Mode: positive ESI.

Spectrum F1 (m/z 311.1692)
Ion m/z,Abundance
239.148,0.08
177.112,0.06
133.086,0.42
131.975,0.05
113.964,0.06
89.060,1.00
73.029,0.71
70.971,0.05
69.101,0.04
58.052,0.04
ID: Likely formula C13H26O8 ([M+H]+, ion C13H27O8+). Class: Carboxylic acids and derivatives. RT = 0.1 min.
Structure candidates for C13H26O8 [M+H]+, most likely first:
- 58% O=COCCOCCOCCOCCOCCOCCO
- 3% O=C(O)CCOCCOCCOCCOCCOCCO
- 39% other
Fragment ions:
- 239.148 C10H23O6+ (loss of C3H4O2)
- 177.112 C8H17O4+
- 133.086 C6H13O3+
- 89.060 C4H9O2+
- 73.029 C3H5O2+

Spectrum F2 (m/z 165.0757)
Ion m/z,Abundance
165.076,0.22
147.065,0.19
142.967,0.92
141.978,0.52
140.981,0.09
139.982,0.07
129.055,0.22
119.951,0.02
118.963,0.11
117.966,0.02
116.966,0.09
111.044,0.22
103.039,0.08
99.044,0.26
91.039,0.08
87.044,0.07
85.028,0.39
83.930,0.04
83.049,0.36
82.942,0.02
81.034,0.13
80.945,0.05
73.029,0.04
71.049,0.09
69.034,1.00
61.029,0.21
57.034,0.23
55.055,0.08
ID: Ion formula C6H13O5+; adduct and structure open. RT = 0.1 min.
Fragment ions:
- 165.076 precursor
- 147.065 C6H11O4+ (loss of H2O)
- 129.055 C6H9O3+ (loss of 2 H2O)
- 111.044 C6H7O2+ (loss of 3 H2O)
- 103.039 C4H7O3+ (loss of C2H6O2)
- 99.044 C5H7O2+ (loss of CH6O3)
- 91.039 C3H7O3+ (loss of C3H6O2)
- 87.044 C4H7O2+ (loss of C2H6O3)
- 85.028 C4H5O2+ (loss of C2H8O3)
- 83.049 C5H7O+ (loss of CH6O4)
- 81.034 C5H5O+ (loss of CH8O4)
- 73.029 C3H5O2+ (loss of C3H8O3)
- 71.049 C4H7O+ (loss of C2H6O4)
- 69.034 C4H5O+ (loss of C2H8O4)
- 61.029 C2H5O2+
- 57.034 C3H5O+
- 55.055 C4H7+

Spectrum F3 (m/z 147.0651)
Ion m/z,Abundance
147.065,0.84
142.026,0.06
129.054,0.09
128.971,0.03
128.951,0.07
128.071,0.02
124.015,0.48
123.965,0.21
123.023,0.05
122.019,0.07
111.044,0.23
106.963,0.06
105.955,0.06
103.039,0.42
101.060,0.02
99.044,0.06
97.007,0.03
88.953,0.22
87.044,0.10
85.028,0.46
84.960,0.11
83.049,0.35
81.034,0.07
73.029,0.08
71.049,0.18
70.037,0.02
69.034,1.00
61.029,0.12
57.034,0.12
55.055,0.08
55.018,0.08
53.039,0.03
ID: Ion formula C6H11O4+; adduct and structure open. RT = 0.1 min.
Structure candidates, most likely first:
- 21% Isosorbide, OC1COC2C(O)COC12 as [M+H]+
- 8% 1,5-anhydro-glucitol, OCC1OCC(O)C(O)C1O as [M+H-H2O]+
- 7% Arabino-2-deoxyhexose, OCC1OC(O)CC(O)C1O as [M+H-H2O]+
- 5% 2-[(1R)-1,2-dihydroxyethyl]oxolane-3,4-diol, OCC(O)C1OCC(O)C1O as [M+H-H2O]+
- 3% 5-[(1R)-1,2-dihydroxyethyl]oxolane-2,4-diol, OCC(O)C1OC(O)CC1O as [M+H-H2O]+
- 56% other
Fragment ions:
- 147.065 precursor
- 129.054 C6H9O3+ (loss of H2O)
- 111.044 C6H7O2+ (loss of 2 H2O)
- 103.039 C4H7O3+ (loss of C2H4O)
- 99.044 C5H7O2+ (loss of CH4O2)
- 87.044 C4H7O2+ (loss of C2H4O2)
- 85.028 C4H5O2+ (loss of C2H6O2)
- 83.049 C5H7O+ (loss of CH2O2 + H2O)
- 81.034 C5H5O+ (loss of CH6O3)
- 73.029 C3H5O2+ (loss of C3H6O2)
- 71.049 C4H7O+ (loss of C2H4O3)
- 69.034 C4H5O+ (loss of C2H6O3)
- 61.029 C2H5O2+ (loss of C4H6O2)
- 57.034 C3H5O+ (loss of C3H6O3)
- 55.055 C4H7+ (loss of C2H4O4)
- 55.018 C3H3O+ (loss of C3H8O3)

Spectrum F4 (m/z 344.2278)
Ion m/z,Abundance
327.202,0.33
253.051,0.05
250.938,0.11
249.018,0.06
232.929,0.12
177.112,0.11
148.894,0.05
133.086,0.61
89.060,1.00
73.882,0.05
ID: C14H30O8, seen as [M+NH4]+; assigned to heptaethylene glycol, OCCOCCOCCOCCOCCOCCOCCO. Class: Organooxygen compounds. RT = 0.2 min.
Structure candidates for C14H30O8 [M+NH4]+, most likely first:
- 93% heptaethylene glycol, OCCOCCOCCOCCOCCOCCOCCO
- 7% other
Fragment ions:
- 327.202 C14H31O8+ (loss of NH3)
- 177.112 C8H17O4+ (*CCOCCOCCOCCO)
- 133.086 C6H13O3+ (*CCOCCOCCO)
- 89.060 C4H9O2+ (*CCOCCO)

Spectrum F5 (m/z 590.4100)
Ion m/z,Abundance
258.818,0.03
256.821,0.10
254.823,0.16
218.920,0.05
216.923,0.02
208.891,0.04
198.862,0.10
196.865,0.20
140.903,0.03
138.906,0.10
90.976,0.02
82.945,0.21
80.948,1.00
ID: No confident match or formula. RT = 0.3 min

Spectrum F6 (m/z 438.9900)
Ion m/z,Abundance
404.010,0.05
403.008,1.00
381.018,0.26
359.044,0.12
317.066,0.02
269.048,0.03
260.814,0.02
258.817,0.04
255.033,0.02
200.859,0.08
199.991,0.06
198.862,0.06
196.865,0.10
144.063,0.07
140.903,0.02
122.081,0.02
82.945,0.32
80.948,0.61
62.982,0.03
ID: Unassigned. RT = 0.3 min

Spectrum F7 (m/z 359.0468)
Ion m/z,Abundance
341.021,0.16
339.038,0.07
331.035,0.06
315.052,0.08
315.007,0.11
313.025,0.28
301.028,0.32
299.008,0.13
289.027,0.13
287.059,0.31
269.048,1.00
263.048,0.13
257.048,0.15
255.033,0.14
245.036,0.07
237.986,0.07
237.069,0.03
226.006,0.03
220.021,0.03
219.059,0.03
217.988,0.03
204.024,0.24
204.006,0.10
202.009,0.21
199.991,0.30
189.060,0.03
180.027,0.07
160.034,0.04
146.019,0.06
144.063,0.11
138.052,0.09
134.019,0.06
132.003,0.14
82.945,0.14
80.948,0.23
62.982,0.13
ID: Unassigned. RT = 0.3 min

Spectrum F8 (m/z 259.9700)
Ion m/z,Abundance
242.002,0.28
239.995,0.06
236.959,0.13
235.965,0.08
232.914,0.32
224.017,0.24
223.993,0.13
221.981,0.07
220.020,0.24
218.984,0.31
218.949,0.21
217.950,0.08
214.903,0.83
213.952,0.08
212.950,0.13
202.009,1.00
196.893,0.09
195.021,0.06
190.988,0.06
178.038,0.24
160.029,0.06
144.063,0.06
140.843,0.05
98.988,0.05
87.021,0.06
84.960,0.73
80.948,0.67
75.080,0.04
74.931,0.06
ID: No annotation. RT = 0.3 min

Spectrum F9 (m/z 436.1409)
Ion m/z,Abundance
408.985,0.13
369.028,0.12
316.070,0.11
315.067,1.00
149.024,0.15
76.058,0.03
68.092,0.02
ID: No annotation. RT = 0.3 min

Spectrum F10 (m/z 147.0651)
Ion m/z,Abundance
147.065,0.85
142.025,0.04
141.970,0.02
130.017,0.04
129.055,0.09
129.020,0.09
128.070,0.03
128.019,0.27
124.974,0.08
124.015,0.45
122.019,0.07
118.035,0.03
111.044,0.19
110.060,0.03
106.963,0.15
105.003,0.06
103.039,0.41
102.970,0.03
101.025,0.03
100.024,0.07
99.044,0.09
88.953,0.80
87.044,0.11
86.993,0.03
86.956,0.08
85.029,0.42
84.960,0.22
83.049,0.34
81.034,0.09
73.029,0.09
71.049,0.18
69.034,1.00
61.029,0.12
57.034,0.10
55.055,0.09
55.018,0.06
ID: Ion formula C6H11O4+; adduct and structure open. RT = 0.4 min.
Fragment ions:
- 147.065 precursor
- 129.055 C6H9O3+ (loss of H2O)
- 111.044 C6H7O2+ (loss of 2 H2O)
- 103.039 C4H7O3+ (loss of C2H4O)
- 99.044 C5H7O2+ (loss of CH4O2)
- 87.044 C4H7O2+ (loss of C2H4O2)
- 85.029 C4H5O2+ (loss of C2H6O2)
- 83.049 C5H7O+ (loss of CH2O2 + H2O)
- 81.034 C5H5O+ (loss of CH6O3)
- 73.029 C3H5O2+ (loss of C3H6O2)
- 71.049 C4H7O+ (loss of C2H4O3)
- 69.034 C4H5O+ (loss of C2H6O3)
- 61.029 C2H5O2+ (loss of C4H6O2)
- 57.034 C3H5O+ (loss of C3H6O3)
- 55.055 C4H7+ (loss of C2H4O4)
- 55.018 C3H3O+ (loss of C3H8O3)

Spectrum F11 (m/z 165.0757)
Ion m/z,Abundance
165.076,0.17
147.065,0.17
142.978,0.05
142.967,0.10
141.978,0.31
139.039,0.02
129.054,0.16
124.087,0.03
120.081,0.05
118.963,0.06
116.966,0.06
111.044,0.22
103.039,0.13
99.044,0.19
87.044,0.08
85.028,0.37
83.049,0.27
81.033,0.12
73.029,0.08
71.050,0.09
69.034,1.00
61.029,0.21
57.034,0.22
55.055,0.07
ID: Ion formula C6H13O5+; adduct and structure open. Class: Organooxygen compounds. RT = 0.6 min.
Structure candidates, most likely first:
- 30% Mannitol, OCC(O)C(O)C(O)C(O)CO as [M+H-H2O]+
- 8% 1,5-anhydro-glucitol, OCC1OCC(O)C(O)C1O as [M+H]+
- 4% 2-(hydroxymethyl)pentane-1,2,3,4,5-pentol, OCC(O)C(O)C(O)(CO)CO as [M+H-H2O]+
- 3% OCC(O)C(O)C(O)CC(O)O as [M+H-H2O]+ (in silico)
- 55% other
Fragment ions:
- 165.076 precursor
- 147.065 C6H11O4+ (loss of H2O)
- 129.054 C6H9O3+ (loss of 2 H2O)
- 111.044 C6H7O2+ (loss of 3 H2O)
- 103.039 C4H7O3+ (loss of C2H6O2)
- 99.044 C5H7O2+ (loss of CH6O3)
- 87.044 C4H7O2+ (loss of C2H6O3)
- 85.028 C4H5O2+ (loss of C2H8O3)
- 83.049 C5H7O+ (loss of CH6O4)
- 81.033 C5H5O+ (loss of CH8O4)
- 73.029 C3H5O2+ (loss of C3H8O3)
- 71.050 C4H7O+ (loss of C2H6O4)
- 69.034 C4H5O+ (loss of C2H8O4)
- 61.029 C2H5O2+
- 57.034 C3H5O+
- 55.055 C4H7+

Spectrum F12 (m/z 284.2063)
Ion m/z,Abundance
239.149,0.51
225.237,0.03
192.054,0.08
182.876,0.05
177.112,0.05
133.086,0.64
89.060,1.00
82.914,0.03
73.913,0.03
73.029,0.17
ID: Likely formula C12H26O6 ([M+NH4]+, ion C12H30NO6+). Class: Organooxygen compounds. RT = 0.6 min.
Structure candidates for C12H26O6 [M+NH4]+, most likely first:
- 54% 3,6,9,12,15-Pentaoxaheptadecan-1-ol, CCOCCOCCOCCOCCOCCO
- 46% other
Fragment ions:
- 239.149 C10H23O6+ (loss of C2H7N)
- 133.086 C6H13O3+
- 89.060 C4H9O2+
- 73.029 C3H5O2+

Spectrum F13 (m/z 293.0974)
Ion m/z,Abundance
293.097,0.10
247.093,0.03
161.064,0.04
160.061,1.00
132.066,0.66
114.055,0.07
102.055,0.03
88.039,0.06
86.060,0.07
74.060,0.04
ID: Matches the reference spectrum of EDTA. Formula C10H16N2O8, ion [M+H]+, structure O=C(O)CN(CCN(CC(=O)O)CC(=O)O)CC(=O)O. Belongs to Carboxylic acids and derivatives. RT = 0.6 min.
Fragment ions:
- 293.097 precursor
- 247.093 C9H15N2O6+ (loss of CH2O2)
- 160.061 C6H10NO4+ (*CCN(CC(=O)O)CC(=O)O)
- 132.066 C5H10NO3+
- 114.055 C5H8NO2+
- 102.055 C4H8NO2+
- 88.039 C3H6NO2+
- 86.060 C4H8NO+
- 74.060 C3H8NO+

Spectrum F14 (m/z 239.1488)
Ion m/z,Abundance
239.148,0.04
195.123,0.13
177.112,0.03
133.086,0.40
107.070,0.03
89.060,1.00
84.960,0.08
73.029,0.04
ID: Ion formula C10H23O6+; adduct and structure open. Class: Organooxygen compounds. Possibly formed in the source. RT = 0.8 min.
Fragment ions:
- 239.148 precursor
- 195.123 C8H19O5+ (loss of C2H4O)
- 133.086 C6H13O3+
- 89.060 C4H9O2+
- 73.029 C3H5O2+

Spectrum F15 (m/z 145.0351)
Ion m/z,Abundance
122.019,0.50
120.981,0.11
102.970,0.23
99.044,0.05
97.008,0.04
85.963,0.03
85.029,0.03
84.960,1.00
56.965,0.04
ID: No annotation. RT = 0.9 min

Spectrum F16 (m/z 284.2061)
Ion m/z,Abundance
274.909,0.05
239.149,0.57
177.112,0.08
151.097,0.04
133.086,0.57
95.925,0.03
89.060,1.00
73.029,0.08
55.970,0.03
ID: Likely formula C12H26O6 ([M+NH4]+, ion C12H30NO6+). Class: Organooxygen compounds. RT = 0.9 min.
Structure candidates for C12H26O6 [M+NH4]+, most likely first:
- 54% 3,6,9,12,15-Pentaoxaheptadecan-1-ol, CCOCCOCCOCCOCCOCCO
- 46% other
Fragment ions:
- 239.149 C10H23O6+ (loss of C2H7N)
- 151.097 C6H15O4+
- 133.086 C6H13O3+
- 89.060 C4H9O2+
- 73.029 C3H5O2+

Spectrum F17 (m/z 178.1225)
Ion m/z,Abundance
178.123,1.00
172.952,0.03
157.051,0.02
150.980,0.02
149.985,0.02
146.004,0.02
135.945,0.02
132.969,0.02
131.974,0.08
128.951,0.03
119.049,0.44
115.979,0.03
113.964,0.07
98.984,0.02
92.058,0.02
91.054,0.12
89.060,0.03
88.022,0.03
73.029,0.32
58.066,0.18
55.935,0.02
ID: Ion formula C11H16NO+; adduct and structure open. RT = 1.0 min.
Structure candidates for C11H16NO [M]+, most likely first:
- 40% trimethyl(phenacyl)azanium, C[N+](C)(C)CC(=O)c1ccccc1
- 14% (2-formylphenyl)methyl-trimethylazanium, C[N+](C)(C)Cc1ccccc1C=O
- 10% (3-formylphenyl)methyl-trimethylazanium, C[N+](C)(C)Cc1cccc(C=O)c1
- 3% (4-formylphenyl)methyl-trimethylazanium, C[N+](C)(C)Cc1ccc(C=O)cc1
- 33% other
Fragment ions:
- 178.123 precursor
- 119.049 C8H7O+ (loss of C3H9N)
- 91.054 C7H7+ (loss of C4H9NO)
- 58.066 C3H8N+

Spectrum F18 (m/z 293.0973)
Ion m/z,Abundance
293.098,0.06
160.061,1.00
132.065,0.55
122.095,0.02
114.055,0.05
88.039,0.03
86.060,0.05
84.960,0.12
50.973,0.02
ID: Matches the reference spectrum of EDTA. Formula C10H16N2O8, ion [M+H]+, structure O=C(O)CN(CCN(CC(=O)O)CC(=O)O)CC(=O)O. Belongs to Carboxylic acids and derivatives. RT = 1.2 min.
Fragment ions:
- 293.098 precursor
- 160.061 C6H10NO4+ (*CCN(CC(=O)O)CC(=O)O)
- 132.065 C5H10NO3+
- 114.055 C5H8NO2+
- 88.039 C3H6NO2+
- 86.060 C4H8NO+

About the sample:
Source given for the study: environmental samples
Mass spectrometer: Q Exactive
Study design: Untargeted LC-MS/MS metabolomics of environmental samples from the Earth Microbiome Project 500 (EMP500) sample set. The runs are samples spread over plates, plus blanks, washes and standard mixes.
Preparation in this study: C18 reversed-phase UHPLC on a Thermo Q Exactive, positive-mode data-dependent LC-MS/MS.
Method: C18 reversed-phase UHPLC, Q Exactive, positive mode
Study: EMP 500 Metabolomics
MassIVE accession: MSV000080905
